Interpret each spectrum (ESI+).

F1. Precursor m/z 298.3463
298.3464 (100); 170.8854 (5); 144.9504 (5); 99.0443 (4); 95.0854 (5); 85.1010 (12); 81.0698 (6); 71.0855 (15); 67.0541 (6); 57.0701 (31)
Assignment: The ion is C20H44N+. RT = 7.6 min

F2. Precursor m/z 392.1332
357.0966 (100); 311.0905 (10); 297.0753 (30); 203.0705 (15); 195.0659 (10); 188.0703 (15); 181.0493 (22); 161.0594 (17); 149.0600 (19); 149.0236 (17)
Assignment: Fragment formulas: 357.0966 C19H17O7+, 297.0753 C17H13O5+, 181.0493 C9H9O4+. Ion C19H22NO8+, likely [M+NH4]+ of C19H18O8; structure open. RT = 4.4 min

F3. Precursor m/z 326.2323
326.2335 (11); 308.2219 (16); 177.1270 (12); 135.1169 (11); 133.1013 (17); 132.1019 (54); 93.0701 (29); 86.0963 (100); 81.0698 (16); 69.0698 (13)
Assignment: Fragments: 132.1019 C6H14NO2+, 93.0701 C7H9+, 86.0963 C5H12N+, 81.0698 C6H9+. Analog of FA 11:1 amide of leucine; mass difference +27.9949, +CO. So [M+H]+ of C18H31NO4. The scaffold is a hypothesis. RT = 5.7 min

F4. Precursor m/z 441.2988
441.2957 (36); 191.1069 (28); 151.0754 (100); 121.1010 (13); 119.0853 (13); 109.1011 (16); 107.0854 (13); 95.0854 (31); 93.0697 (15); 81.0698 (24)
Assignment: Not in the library, but it fragments like 5-[(Z)-14-(3,5-dihydroxyphenyl)tetradec-8-enyl]benzene-1,3-diol (Oc1cc(O)cc(CCCCCC=CCCCCCCCc2cc(O)cc(O)c2)c1) offset by +28.0313 = +C2H4. Likely C28H40O4, observed as [M+H]+. The formula is firmer than the structure. RT = 8.3 min

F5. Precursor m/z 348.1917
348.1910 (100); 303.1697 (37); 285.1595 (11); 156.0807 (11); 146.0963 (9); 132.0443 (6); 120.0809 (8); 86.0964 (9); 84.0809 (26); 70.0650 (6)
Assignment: The ion is C18H26N3O4+. This ion alone may not settle the call. RT = 3.3 min

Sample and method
Organism: Mus musculus
MS platform: Q Exactive
Preparation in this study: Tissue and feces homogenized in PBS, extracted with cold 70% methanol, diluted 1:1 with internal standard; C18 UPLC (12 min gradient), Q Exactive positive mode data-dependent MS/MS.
Material: feces
Genotype: heterozygous Baat knockout
Extract: 70% methanol
Dataset: BAAT knockout mouse metabolome
